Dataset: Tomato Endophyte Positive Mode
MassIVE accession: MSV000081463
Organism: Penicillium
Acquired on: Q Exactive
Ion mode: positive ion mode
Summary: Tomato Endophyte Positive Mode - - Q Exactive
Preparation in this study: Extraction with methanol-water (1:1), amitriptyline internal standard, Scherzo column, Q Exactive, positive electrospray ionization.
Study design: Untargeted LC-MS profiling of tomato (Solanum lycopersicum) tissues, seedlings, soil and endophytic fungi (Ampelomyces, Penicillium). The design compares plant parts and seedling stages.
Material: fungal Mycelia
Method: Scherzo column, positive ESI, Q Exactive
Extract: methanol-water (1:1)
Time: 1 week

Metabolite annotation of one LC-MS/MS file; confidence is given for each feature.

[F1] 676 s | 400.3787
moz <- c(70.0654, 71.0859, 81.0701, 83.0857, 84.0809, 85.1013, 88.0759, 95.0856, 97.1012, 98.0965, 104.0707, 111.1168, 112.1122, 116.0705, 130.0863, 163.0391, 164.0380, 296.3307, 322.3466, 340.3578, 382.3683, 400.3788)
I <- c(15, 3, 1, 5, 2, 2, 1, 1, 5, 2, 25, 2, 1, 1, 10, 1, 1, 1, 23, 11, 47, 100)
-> Likely formula C24H49NO3 ([M+H]+, ion C24H50NO3+). (p = 0.98).
Annotated peaks: 70.0654 C4H8N+; 71.0859 C5H11+; 83.0857 C6H11+; 85.1013 C6H13+; 97.1012 C7H13+; 104.0707 C4H10NO2+; 130.0863 C6H12NO2+; 322.3466 C22H44N+ (loss of C2H6O3); 340.3578 C22H46NO+ (loss of C2H4O2); 382.3683 C24H48NO2+ (loss of H2O); 400.3788 C24H50NO3+ (precursor)

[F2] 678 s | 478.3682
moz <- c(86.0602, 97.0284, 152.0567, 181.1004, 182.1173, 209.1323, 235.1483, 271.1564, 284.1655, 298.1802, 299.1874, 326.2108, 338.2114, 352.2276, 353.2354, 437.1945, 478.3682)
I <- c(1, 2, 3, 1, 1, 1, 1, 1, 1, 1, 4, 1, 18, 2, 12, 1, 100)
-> Best formula C32H47NO2 as [M+H]+; not identified further.
Annotated peaks: 97.0284 C5H5O2+; 235.1483 C18H19+; 284.1655 C18H22NO2+ (loss of C14H26); 298.1802 C19H24NO2+ (loss of C13H24); 299.1874 C19H25NO2+•; 338.2114 C22H28NO2+ (loss of C10H20); 352.2276 C23H30NO2+ (loss of C9H18); 353.2354 C23H31NO2+•; 478.3682 C32H48NO2+ (precursor)

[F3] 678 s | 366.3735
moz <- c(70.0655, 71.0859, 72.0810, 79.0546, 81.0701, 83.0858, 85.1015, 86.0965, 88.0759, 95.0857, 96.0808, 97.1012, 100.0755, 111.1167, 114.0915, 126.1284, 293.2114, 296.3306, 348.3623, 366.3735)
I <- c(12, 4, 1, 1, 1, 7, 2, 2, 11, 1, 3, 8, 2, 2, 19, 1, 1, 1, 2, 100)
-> Likely formula C24H47NO ([M+H]+, ion C24H48NO+). (p = 0.71).
Annotated peaks: 70.0655 C4H8N+; 71.0859 C5H11+; 72.0810 C4H10N+; 81.0701 C6H9+; 83.0858 C6H11+; 85.1015 C6H13+; 86.0965 C5H12N+; 88.0759 C4H10NO+; 96.0808 C6H10N+; 97.1012 C7H13+; 100.0755 C5H10NO+; 111.1167 C8H15+; 114.0915 C6H12NO+; 296.3306 C20H42N+ (loss of C4H6O); 348.3623 C24H46N+ (loss of H2O); 366.3735 C24H48NO+ (precursor)

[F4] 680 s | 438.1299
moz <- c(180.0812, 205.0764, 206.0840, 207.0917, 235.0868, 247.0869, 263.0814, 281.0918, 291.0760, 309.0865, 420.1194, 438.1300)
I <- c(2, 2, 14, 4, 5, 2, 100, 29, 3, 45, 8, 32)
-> Likely formula C22H19N3O7 ([M+H]+, ion C22H20N3O7+). Class: Carboxylic acids and derivatives. (p = 0.94).
Structure candidates for C22H19N3O7 [M+H]+, most likely first: O=C(O)CCC(NC(=O)c1cc2c([nH]c3ccccc32)c(-c2ccc(CO)o2)n1)C(=O)O (in silico) (21%); other (79%)
Annotated peaks: 206.0840 C14H10N2+•; 235.0868 C15H11N2O+; 263.0814 C16H11N2O2+ (loss of C6H9NO5); 281.0918 C16H13N2O3+ (loss of C6H7NO4); 309.0865 C17H13N2O4+ (loss of C5H7NO3); 420.1194 C22H18N3O6+ (loss of H2O); 438.1300 C22H20N3O7+ (precursor)

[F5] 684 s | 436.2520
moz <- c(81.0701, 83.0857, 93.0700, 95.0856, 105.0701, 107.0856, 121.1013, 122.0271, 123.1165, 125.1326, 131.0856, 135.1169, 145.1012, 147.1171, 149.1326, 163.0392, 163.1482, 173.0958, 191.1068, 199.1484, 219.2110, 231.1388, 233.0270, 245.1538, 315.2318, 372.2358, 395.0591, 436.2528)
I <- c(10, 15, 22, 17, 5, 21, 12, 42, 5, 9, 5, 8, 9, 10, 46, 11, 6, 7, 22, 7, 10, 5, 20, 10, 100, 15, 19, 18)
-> Tentative composition C24H38NO4S+. (p = 0.77).
Annotated peaks: 81.0701 C6H9+; 83.0857 C6H11+; 93.0700 C7H9+; 95.0856 C7H11+; 105.0701 C8H9+; 107.0856 C8H11+; 121.1013 C9H13+; 122.0271 C3H8NO2S+; 123.1165 C9H15+; 125.1326 C9H17+; 131.0856 C10H11+; 135.1169 C10H15+; 145.1012 C11H13+; 147.1171 C11H15+; 149.1326 C11H17+; 163.0392 C9H7O3+; 163.1482 C12H19+; 173.0958 C12H13O+; 191.1068 C12H15O2+; 199.1484 C15H19+; 219.2110 C16H27+; 231.1388 C15H19O2+; 233.0270 C12H9O3S+; 245.1538 C16H21O2+ (loss of C8H17NO2S); 315.2318 C21H31O2+ (loss of C3H7NO2S); 372.2358 C23H34NOS+ (loss of CH2O2 + H2O); 436.2528 C24H38NO4S+ (precursor)

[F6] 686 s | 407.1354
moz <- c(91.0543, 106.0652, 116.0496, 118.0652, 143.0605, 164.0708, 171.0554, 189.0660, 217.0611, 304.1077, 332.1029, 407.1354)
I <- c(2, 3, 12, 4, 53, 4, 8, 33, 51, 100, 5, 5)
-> Likely formula C21H18N4O5 ([M+H]+, ion C21H19N4O5+). Class: Carboxylic acids and derivatives. (p = 0.95).
Annotated peaks: 116.0496 C8H6N+; 118.0652 C8H8N+; 143.0605 C9H7N2+; 171.0554 C10H7N2O+; 189.0660 C10H9N2O2+; 217.0611 C11H9N2O3+ (loss of C10H10N2O2); 304.1077 C18H14N3O2+ (loss of C3H5NO3); 332.1029 C19H14N3O3+ (loss of C2H5NO2); 407.1354 C21H19N4O5+ (precursor)

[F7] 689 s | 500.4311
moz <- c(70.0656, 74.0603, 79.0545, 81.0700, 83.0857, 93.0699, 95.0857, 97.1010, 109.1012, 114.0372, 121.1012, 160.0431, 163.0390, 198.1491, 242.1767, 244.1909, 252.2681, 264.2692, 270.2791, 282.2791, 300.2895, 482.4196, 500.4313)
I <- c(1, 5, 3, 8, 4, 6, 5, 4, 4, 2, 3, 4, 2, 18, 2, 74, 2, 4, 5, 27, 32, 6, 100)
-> Tentative composition C29H58NO5+. (p = 0.88).
Annotated peaks: 74.0603 C3H8NO+; 81.0700 C6H9+; 83.0857 C6H11+; 93.0699 C7H9+; 95.0857 C7H11+; 97.1010 C7H13+; 109.1012 C8H13+; 198.1491 C11H20NO2+; 244.1909 C13H26NO3+; 264.2692 C18H34N+; 270.2791 C17H36NO+; 282.2791 C18H36NO+; 300.2895 C18H38NO2+; 482.4196 C29H56NO4+ (loss of H2O); 500.4313 C29H58NO5+ (precursor)

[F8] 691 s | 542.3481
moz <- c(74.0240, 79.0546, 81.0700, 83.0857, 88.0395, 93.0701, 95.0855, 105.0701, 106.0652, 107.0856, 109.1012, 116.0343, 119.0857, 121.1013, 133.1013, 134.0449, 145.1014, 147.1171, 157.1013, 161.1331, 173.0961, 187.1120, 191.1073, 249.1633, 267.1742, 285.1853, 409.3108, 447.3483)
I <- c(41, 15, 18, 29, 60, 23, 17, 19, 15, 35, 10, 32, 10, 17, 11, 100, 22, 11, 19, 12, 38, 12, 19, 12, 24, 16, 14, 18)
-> Ion formula C32H48NO6+; adduct and structure open. Class: Steroids and steroid derivatives. (p = 0.94).
Annotated peaks: 74.0240 C2H4NO2+; 79.0546 C6H7+; 81.0700 C6H9+; 83.0857 C6H11+; 88.0395 C3H6NO2+; 93.0701 C7H9+; 95.0855 C7H11+; 105.0701 C8H9+; 106.0652 C7H8N+; 107.0856 C8H11+; 109.1012 C8H13+; 116.0343 C4H6NO3+; 119.0857 C9H11+; 121.1013 C9H13+; 133.1013 C10H13+; 134.0449 C4H8NO4+; 145.1014 C11H13+; 147.1171 C11H15+; 157.1013 C12H13+; 161.1331 C12H17+; 173.0961 C12H13O+; 187.1120 C13H15O+; 191.1073 C12H15O2+; 249.1633 C19H21+; 267.1742 C19H23O+; 285.1853 C19H25O2+; 409.3108 C28H41O2+ (loss of C4H7NO4)

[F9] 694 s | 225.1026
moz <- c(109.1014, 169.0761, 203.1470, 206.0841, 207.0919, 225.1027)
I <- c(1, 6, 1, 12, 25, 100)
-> Ion formula C14H13N2O+; adduct and structure open. (p = 1.00).
Annotated peaks: 169.0761 C11H9N2+ (loss of C3H4O); 206.0841 C14H10N2+•; 207.0919 C14H11N2+ (loss of H2O); 225.1027 C14H13N2O+ (precursor)

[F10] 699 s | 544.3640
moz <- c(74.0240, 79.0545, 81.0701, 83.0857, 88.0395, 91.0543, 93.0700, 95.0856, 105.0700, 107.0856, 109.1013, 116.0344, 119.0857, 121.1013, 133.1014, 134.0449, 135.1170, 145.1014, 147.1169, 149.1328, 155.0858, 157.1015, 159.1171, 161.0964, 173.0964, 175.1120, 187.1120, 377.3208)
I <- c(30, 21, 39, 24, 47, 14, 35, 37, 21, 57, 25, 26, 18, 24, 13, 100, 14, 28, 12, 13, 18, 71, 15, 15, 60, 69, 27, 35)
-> Likely formula C32H49NO6 ([M+H]+, ion C32H50NO6+). (p = 0.90).
Annotated peaks: 74.0240 C2H4NO2+; 79.0545 C6H7+; 81.0701 C6H9+; 83.0857 C6H11+; 88.0395 C3H6NO2+; 91.0543 C7H7+; 93.0700 C7H9+; 95.0856 C7H11+; 105.0700 C8H9+; 107.0856 C8H11+; 109.1013 C8H13+; 116.0344 C4H6NO3+; 119.0857 C9H11+; 121.1013 C9H13+; 133.1014 C10H13+; 134.0449 C4H8NO4+; 135.1170 C10H15+; 145.1014 C11H13+; 147.1169 C11H15+; 149.1328 C11H17+; 155.0858 C12H11+; 157.1015 C12H13+; 159.1171 C12H15+; 161.0964 C11H13O+; 173.0964 C12H13O+; 175.1120 C12H15O+; 187.1120 C13H15O+; 377.3208 C28H41+ (loss of C4H9NO6)

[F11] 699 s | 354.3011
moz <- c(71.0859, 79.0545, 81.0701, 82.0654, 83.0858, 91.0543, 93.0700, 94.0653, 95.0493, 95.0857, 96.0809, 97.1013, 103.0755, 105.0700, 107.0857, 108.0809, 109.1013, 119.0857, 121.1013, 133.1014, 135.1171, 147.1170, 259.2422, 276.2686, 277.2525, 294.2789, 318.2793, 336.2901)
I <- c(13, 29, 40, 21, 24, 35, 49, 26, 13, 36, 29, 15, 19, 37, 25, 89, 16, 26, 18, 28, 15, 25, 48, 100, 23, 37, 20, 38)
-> Ion formula C21H40NO3+; adduct and structure open. (p = 1.00).
Annotated peaks: 71.0859 C5H11+; 79.0545 C6H7+; 81.0701 C6H9+; 82.0654 C5H8N+; 83.0858 C6H11+; 91.0543 C7H7+; 93.0700 C7H9+; 94.0653 C6H8N+; 95.0493 C6H7O+; 95.0857 C7H11+; 96.0809 C6H10N+; 97.1013 C7H13+; 103.0755 C5H11O2+; 105.0700 C8H9+; 107.0857 C8H11+; 108.0809 C7H10N+; 109.1013 C8H13+; 119.0857 C9H11+; 121.1013 C9H13+; 133.1014 C10H13+; 135.1171 C10H15+; 147.1170 C11H15+; 259.2422 C19H31+ (loss of C2H9NO3); 276.2686 C19H34N+ (loss of C2H6O3); 277.2525 C19H33O+ (loss of C2H7NO2); 294.2789 C19H36NO+ (loss of C2H4O2); 318.2793 C21H36NO+ (loss of 2 H2O); 336.2901 C21H38NO2+ (loss of H2O)

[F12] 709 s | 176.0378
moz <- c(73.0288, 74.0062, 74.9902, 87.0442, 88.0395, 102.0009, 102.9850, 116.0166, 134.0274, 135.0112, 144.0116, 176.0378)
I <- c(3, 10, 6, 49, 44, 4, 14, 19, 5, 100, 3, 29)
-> Ion formula C6H10NO3S+; adduct and structure open. Class: Carboxylic acids and derivatives. (p = 1.00).
Annotated peaks: 74.0062 C2H4NS+ (loss of C4H6O3); 74.9902 C2H3OS+ (loss of C4H7NO2); 87.0442 C4H7O2+ (loss of C2H3NOS); 88.0395 C3H6NO2+ (loss of C3H4OS); 102.9850 C3H3O2S+ (loss of C3H7NO); 116.0166 C4H6NOS+ (loss of C2H4O2); 134.0274 C4H8NO2S+ (loss of C2H2O); 135.0112 C4H7O3S+ (loss of C2H3N); 176.0378 C6H10NO3S+ (precursor)

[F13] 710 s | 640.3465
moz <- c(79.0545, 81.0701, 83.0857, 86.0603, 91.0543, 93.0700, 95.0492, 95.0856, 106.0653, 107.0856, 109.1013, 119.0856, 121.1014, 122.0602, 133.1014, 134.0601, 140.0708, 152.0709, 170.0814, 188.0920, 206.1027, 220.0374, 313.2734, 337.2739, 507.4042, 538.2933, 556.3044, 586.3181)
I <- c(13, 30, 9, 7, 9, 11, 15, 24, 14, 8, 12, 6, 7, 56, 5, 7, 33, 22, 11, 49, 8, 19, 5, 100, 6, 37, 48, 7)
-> Likely formula C29H54NO12P ([M+H]+, ion C29H55NO12P+). (p = 0.93).
Structure candidates for C29H54NO12P [M+H]+, most likely first: CCCCCC=CCC=CCCCCCCCC(=O)OCC(O)COP(=O)(O)OCCNCC1(O)OCC(O)C(O)C1O (39%); CCCCCC=CCC=CCCCCCCCC(=O)OC(CO)COP(=O)(O)OCCNCC1(O)OCC(O)C(O)C1O (27%); Hexosyl LPE 18:2, CCCCCC=CCC=CCCCCCCCC(=O)OC(CO)COP(=O)(O)OCCNC1OC(CO)C(O)C(O)C1O (6%); other (28%)
Annotated peaks: 79.0545 C6H7+; 81.0701 C6H9+; 83.0857 C6H11+; 86.0603 C4H8NO+; 91.0543 C7H7+; 93.0700 C7H9+; 95.0492 C6H7O+; 95.0856 C7H11+; 106.0653 C7H8N+; 107.0856 C8H11+; 109.1013 C8H13+; 119.0856 C9H11+; 121.1014 C9H13+; 122.0602 C7H8NO+; 133.1014 C10H13+; 134.0601 C8H8NO+; 140.0708 C7H10NO2+; 152.0709 C8H10NO2+; 170.0814 C8H12NO3+; 188.0920 C8H14NO4+; 206.1027 C8H16NO5+; 220.0374 C7H11NO5P+; 313.2734 C19H37O3+; 337.2739 C21H37O3+; 538.2933 C28H45NO7P+ (loss of CH10O5); 556.3044 C28H47NO8P+ (loss of CH8O4)

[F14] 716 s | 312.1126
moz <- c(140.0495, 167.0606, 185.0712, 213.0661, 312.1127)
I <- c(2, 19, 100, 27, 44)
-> Likely formula C20H13N3O ([M+H]+, ion C20H14N3O+). (p = 0.99).
Structure candidates for C20H13N3O [M+H]+, most likely first: (1H-Indol-3-yl)(9H-pyrido[3,4-b]indol-1-yl)methanone, O=C(c1c[nH]c2ccccc12)c1nccc2c1[nH]c1ccccc12 (16%); Marinoquinoline F, O=C(c1c[nH]c2ccccc12)c1nc2ccccc2c2cc[nH]c12 (10%); other (74%)
Annotated peaks: 167.0606 C11H7N2+ (loss of C9H7NO); 185.0712 C11H9N2O+ (loss of C9H5N); 312.1127 C20H14N3O+ (precursor)

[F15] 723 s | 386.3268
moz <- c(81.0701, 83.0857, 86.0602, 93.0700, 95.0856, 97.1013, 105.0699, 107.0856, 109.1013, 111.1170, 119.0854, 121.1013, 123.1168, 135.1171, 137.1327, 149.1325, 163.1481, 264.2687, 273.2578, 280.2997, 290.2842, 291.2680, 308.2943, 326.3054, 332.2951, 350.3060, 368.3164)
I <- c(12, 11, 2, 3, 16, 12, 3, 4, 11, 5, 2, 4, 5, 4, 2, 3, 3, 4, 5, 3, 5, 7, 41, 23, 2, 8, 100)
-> Ion formula C22H44NO4+; adduct and structure open. (p = 1.00).
Annotated peaks: 81.0701 C6H9+; 83.0857 C6H11+; 95.0856 C7H11+; 97.1013 C7H13+; 107.0856 C8H11+; 109.1013 C8H13+; 111.1170 C8H15+; 123.1168 C9H15+; 264.2687 C18H34N+ (loss of C4H10O4); 273.2578 C20H33+ (loss of C2H11NO4); 290.2842 C20H36N+ (loss of C2H8O4); 291.2680 C20H35O+ (loss of C2H9NO3); 308.2943 C20H38NO+ (loss of C2H6O3); 326.3054 C20H40NO2+ (loss of C2H4O2); 350.3060 C22H40NO2+ (loss of 2 H2O); 368.3164 C22H42NO3+ (loss of H2O)

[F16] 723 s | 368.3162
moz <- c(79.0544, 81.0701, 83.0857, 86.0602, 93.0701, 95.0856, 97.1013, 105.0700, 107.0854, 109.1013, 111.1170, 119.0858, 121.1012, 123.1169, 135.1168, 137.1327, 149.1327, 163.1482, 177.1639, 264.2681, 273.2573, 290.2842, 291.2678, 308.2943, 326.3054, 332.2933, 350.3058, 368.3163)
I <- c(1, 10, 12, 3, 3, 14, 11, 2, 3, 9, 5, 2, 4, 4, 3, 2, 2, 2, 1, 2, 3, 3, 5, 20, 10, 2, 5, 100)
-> Ion formula C22H42NO3+; adduct and structure open. (p = 1.00) Possibly an in-source product of F15.
Annotated peaks: 79.0544 C6H7+; 81.0701 C6H9+; 83.0857 C6H11+; 86.0602 C4H8NO+; 93.0701 C7H9+; 95.0856 C7H11+; 97.1013 C7H13+; 105.0700 C8H9+; 107.0854 C8H11+; 109.1013 C8H13+; 111.1170 C8H15+; 119.0858 C9H11+; 121.1012 C9H13+; 123.1169 C9H15+; 135.1168 C10H15+; 137.1327 C10H17+; 149.1327 C11H17+; 163.1482 C12H19+; 177.1639 C13H21+ (loss of C9H21NO3); 264.2681 C18H34N+ (loss of C4H8O3); 273.2573 C20H33+ (loss of C2H9NO3); 290.2842 C20H36N+ (loss of C2H6O3); 291.2678 C20H35O+ (loss of C2H7NO2); 308.2943 C20H38NO+ (loss of C2H4O2); 326.3054 C20H40NO2+ (loss of C2H2O); 350.3058 C22H40NO2+ (loss of H2O); 368.3163 C22H42NO3+ (precursor)

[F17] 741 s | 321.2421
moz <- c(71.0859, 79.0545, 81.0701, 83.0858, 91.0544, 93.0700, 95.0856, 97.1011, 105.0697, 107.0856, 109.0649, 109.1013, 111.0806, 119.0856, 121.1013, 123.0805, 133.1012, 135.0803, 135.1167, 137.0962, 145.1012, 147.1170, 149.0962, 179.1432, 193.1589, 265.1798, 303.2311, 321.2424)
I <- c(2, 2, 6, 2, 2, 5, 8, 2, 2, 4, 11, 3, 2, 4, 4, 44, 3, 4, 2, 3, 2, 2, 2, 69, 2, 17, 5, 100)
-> Level 3: related to FA 18:3, with +C2H2O (+42.0106 Da). 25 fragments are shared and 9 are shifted. Formula C20H32O3, [M+H]+. Treat the relationship as a lead only.
Annotated peaks: 79.0545 C6H7+; 81.0701 C6H9+; 83.0858 C6H11+; 91.0544 C7H7+; 93.0700 C7H9+; 95.0856 C7H11+; 97.1011 C7H13+; 105.0697 C8H9+; 107.0856 C8H11+; 109.0649 C7H9O+; 109.1013 C8H13+; 111.0806 C7H11O+; 119.0856 C9H11+; 121.1013 C9H13+; 123.0805 C8H11O+ (loss of C12H22O2); 133.1012 C10H13+ (loss of C10H20O3); 135.0803 C9H11O+ (loss of C11H22O2); 135.1167 C10H15+ (loss of C10H18O3); 137.0962 C9H13O+ (loss of C11H20O2); 145.1012 C11H13+ (loss of C9H20O3); 147.1170 C11H15+ (loss of C9H18O3); 149.0962 C10H13O+ (loss of C10H20O2); 179.1432 C12H19O+ (loss of C8H14O2); 193.1589 C13H21O+ (loss of C7H12O2); 265.1798 C16H25O3+ (loss of C4H8); 303.2311 C20H31O2+ (loss of H2O); 321.2424 C20H33O3+ (precursor)

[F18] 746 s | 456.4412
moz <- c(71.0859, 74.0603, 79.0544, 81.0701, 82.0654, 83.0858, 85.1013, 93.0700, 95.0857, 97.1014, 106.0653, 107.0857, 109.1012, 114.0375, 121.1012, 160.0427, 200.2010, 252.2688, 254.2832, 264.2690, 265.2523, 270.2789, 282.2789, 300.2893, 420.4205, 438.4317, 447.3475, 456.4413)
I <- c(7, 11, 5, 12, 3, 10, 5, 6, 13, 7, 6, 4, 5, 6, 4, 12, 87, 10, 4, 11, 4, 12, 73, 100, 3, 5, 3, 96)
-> Best formula C28H57NO3 as [M+H]+; not identified further.
Annotated peaks: 71.0859 C5H11+; 74.0603 C3H8NO+; 79.0544 C6H7+; 81.0701 C6H9+; 83.0858 C6H11+; 85.1013 C6H13+; 93.0700 C7H9+; 95.0857 C7H11+; 97.1014 C7H13+; 106.0653 C7H8N+; 107.0857 C8H11+; 109.1012 C8H13+; 200.2010 C12H26NO+; 252.2688 C17H34N+; 270.2789 C17H36NO+ (loss of C11H22O2); 282.2789 C18H36NO+ (loss of C10H22O2); 300.2893 C18H38NO2+ (loss of C10H20O); 438.4317 C28H56NO2+ (loss of H2O); 456.4413 C28H58NO3+ (precursor)

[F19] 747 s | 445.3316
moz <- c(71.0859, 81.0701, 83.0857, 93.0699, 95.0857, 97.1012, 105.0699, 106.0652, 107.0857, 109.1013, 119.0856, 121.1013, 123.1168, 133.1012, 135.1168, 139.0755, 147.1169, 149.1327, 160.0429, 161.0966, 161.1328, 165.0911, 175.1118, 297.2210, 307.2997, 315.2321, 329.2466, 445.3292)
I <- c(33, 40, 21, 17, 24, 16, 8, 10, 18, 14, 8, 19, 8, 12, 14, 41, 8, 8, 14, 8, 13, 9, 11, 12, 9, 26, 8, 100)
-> Tentative composition C28H45O4+. (p = 0.88).
Annotated peaks: 71.0859 C5H11+; 81.0701 C6H9+; 83.0857 C6H11+; 93.0699 C7H9+; 95.0857 C7H11+; 97.1012 C7H13+; 105.0699 C8H9+; 107.0857 C8H11+; 109.1013 C8H13+; 119.0856 C9H11+; 121.1013 C9H13+; 123.1168 C9H15+; 133.1012 C10H13+; 135.1168 C10H15+; 139.0755 C8H11O2+; 147.1169 C11H15+; 149.1327 C11H17+; 161.0966 C11H13O+; 161.1328 C12H17+; 165.0911 C10H13O2+; 175.1118 C12H15O+; 297.2210 C21H29O+ (loss of C7H16O3); 307.2997 C21H39O+ (loss of C7H6O3); 315.2321 C21H31O2+ (loss of C7H14O2); 329.2466 C22H33O2+ (loss of C6H12O2); 445.3292 C28H45O4+ (precursor)

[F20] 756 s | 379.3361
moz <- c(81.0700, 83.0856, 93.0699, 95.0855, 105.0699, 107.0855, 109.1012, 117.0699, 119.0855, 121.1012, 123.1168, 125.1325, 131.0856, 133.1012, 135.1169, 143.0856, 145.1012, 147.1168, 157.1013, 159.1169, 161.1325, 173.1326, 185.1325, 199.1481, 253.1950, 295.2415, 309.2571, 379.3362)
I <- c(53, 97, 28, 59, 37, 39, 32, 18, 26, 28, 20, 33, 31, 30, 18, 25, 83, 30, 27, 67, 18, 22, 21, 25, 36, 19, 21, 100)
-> Ion formula C28H43+; adduct and structure open. Class: Steroids and steroid derivatives. (p = 0.92).
Annotated peaks: 81.0700 C6H9+; 83.0856 C6H11+; 93.0699 C7H9+; 95.0855 C7H11+; 105.0699 C8H9+; 107.0855 C8H11+; 109.1012 C8H13+; 117.0699 C9H9+; 119.0855 C9H11+; 121.1012 C9H13+; 123.1168 C9H15+; 125.1325 C9H17+; 131.0856 C10H11+; 133.1012 C10H13+; 135.1169 C10H15+; 143.0856 C11H11+; 145.1012 C11H13+; 147.1168 C11H15+; 157.1013 C12H13+; 159.1169 C12H15+; 161.1325 C12H17+; 173.1326 C13H17+; 185.1325 C14H17+ (loss of C14H26); 199.1481 C15H19+ (loss of C13H24); 253.1950 C19H25+ (loss of C9H18); 295.2415 C22H31+ (loss of C6H12); 309.2571 C23H33+ (loss of C5H10); 379.3362 C28H43+ (precursor)

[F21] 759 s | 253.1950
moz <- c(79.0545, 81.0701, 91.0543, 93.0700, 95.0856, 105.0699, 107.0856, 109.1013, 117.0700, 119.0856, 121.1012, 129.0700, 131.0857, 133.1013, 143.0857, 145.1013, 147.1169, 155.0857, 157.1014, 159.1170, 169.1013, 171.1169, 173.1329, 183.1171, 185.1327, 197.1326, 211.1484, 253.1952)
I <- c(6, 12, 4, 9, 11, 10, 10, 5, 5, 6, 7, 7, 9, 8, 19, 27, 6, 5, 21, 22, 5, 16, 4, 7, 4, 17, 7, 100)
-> Ion formula C19H25+; adduct and structure open. (p = 1.00) Co-elutes with F20, which gives this ion as a fragment: possibly formed in the source.
Annotated peaks: 79.0545 C6H7+ (loss of C13H18); 81.0701 C6H9+ (loss of C13H16); 91.0543 C7H7+ (loss of C12H18); 93.0700 C7H9+ (loss of C12H16); 95.0856 C7H11+ (loss of C12H14); 105.0699 C8H9+ (loss of C11H16); 107.0856 C8H11+ (loss of C11H14); 109.1013 C8H13+ (loss of C11H12); 117.0700 C9H9+ (loss of C10H16); 119.0856 C9H11+ (loss of C10H14); 121.1012 C9H13+ (loss of C10H12); 129.0700 C10H9+ (loss of C9H16); 131.0857 C10H11+ (loss of C9H14); 133.1013 C10H13+ (loss of C9H12); 143.0857 C11H11+ (loss of C8H14); 145.1013 C11H13+ (loss of C8H12); 147.1169 C11H15+ (loss of C8H10); 155.0857 C12H11+ (loss of C7H14); 157.1014 C12H13+ (loss of C7H12); 159.1170 C12H15+ (loss of C7H10); 169.1013 C13H13+ (loss of C6H12); 171.1169 C13H15+ (loss of C6H10); 173.1329 C13H17+ (loss of C6H8); 183.1171 C14H15+ (loss of C5H10); 185.1327 C14H17+ (loss of C5H8); 197.1326 C15H17+ (loss of C4H8); 211.1484 C16H19+ (loss of C3H6); 253.1952 C19H25+ (precursor)

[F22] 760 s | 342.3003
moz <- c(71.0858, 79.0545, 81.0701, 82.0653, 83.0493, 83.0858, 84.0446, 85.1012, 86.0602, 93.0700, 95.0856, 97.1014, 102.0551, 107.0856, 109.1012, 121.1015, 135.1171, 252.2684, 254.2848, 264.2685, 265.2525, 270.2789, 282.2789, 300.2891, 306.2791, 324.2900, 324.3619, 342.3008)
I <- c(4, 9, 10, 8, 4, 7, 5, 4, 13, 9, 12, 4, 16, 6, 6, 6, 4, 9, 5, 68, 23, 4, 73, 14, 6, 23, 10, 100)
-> Ion formula C20H40NO3+; adduct and structure open. (p = 1.00).
Annotated peaks: 71.0858 C5H11+; 79.0545 C6H7+; 81.0701 C6H9+; 82.0653 C5H8N+; 83.0493 C5H7O+; 83.0858 C6H11+; 84.0446 C4H6NO+; 85.1012 C6H13+; 86.0602 C4H8NO+; 93.0700 C7H9+; 95.0856 C7H11+; 97.1014 C7H13+; 102.0551 C4H8NO2+; 107.0856 C8H11+; 109.1012 C8H13+; 121.1015 C9H13+; 135.1171 C10H15+; 252.2684 C17H34N+ (loss of C3H6O3); 254.2848 C17H36N+ (loss of C3H4O3); 264.2685 C18H34N+ (loss of C2H6O3); 265.2525 C18H33O+ (loss of C2H7NO2); 270.2789 C17H36NO+ (loss of C3H4O2); 282.2789 C18H36NO+ (loss of C2H4O2); 300.2891 C18H38NO2+ (loss of C2H2O); 306.2791 C20H36NO+ (loss of 2 H2O); 324.2900 C20H38NO2+ (loss of H2O); 342.3008 C20H40NO3+ (precursor)
